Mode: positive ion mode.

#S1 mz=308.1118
m/z 130.064 intensiteit 100 [C9H8N+] / m/z 262.107 intensiteit 98 [C14H16NO4+ loss of CH2O2] / m/z 244.096 intensiteit 63 [C14H14NO3+ loss of CH2O2 + H2O] / m/z 308.110 intensiteit 55 [C15H18NO6+ (precursor)] / m/z 116.073 intensiteit 14 / m/z 118.066 intensiteit 13 / m/z 271.118 intensiteit 9 / m/z 167.072 intensiteit 8 / m/z 260.118 intensiteit 8 / m/z 88.037 intensiteit 8 / m/z 170.062 intensiteit 8 / m/z 160.073 intensiteit 8 / m/z 245.103 intensiteit 8 / m/z 287.156 intensiteit 7 / m/z 131.068 intensiteit 7 / m/z 253.146 intensiteit 6 / m/z 245.067 intensiteit 6 / m/z 135.114 intensiteit 6 / m/z 244.051 intensiteit 6 / m/z 185.086 intensiteit 6 / m/z 253.174 intensiteit 6 / m/z 133.101 intensiteit 6 [C10H13+]
Identity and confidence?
C15H18NO6+; most likely C15H17NO6 as [M+H]+. No structure assigned. (p = 0.91). Retention time: 144 s.

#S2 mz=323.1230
m/z 130.064 intensiteit 100 [C9H8N+] / m/z 306.096 intensiteit 21 [C15H16NO6+ loss of NH3] / m/z 131.066 intensiteit 11 / m/z 307.099 intensiteit 3
What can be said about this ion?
The ion is best explained as C15H19N2O6+. Retention time: 154 s.

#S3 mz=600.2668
m/z 249.112 intensiteit 100 [C14H17O4+] / m/z 267.122 intensiteit 33 [C14H19O5+] / m/z 250.116 intensiteit 12 / m/z 251.125 intensiteit 9 / m/z 219.103 intensiteit 7 / m/z 268.123 intensiteit 6 / m/z 229.117 intensiteit 5 / m/z 323.148 intensiteit 5 / m/z 353.139 intensiteit 4 / m/z 187.072 intensiteit 4 / m/z 204.083 intensiteit 4 / m/z 437.182 intensiteit 4 / m/z 223.064 intensiteit 4 / m/z 159.081 intensiteit 4 [C11H11O+] / m/z 304.092 intensiteit 4 / m/z 373.148 intensiteit 4 / m/z 181.086 intensiteit 3 [C10H13O3+] / m/z 199.061 intensiteit 3 / m/z 324.159 intensiteit 3 / m/z 496.185 intensiteit 3
What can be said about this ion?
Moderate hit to Lyoniresinol 9'-glucoside, COc1cc(C2c3c(cc(OC)c(O)c3OC)CC(CO)C2COC2OC(CO)C(O)C(O)C2O)cc(OC)c1O; C28H38O13 as [M+NH4]+. The formula is firmer than the structure. The isomer COc1cc(C2c3c(cc(OC)c(O)c3OC)CC(COC3OC(CO)C(O)C(O)C3O)C2CO)cc(OC)c1O fits about as well. (Lignans, neolignans and related compounds / Lignan glycosides). Retention time: 165 s.

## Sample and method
Source: Homo sapiens
MS platform: maXis
Study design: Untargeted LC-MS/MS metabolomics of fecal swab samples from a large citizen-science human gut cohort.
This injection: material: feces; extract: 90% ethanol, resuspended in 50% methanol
Data set: AmericanGut3K dataset
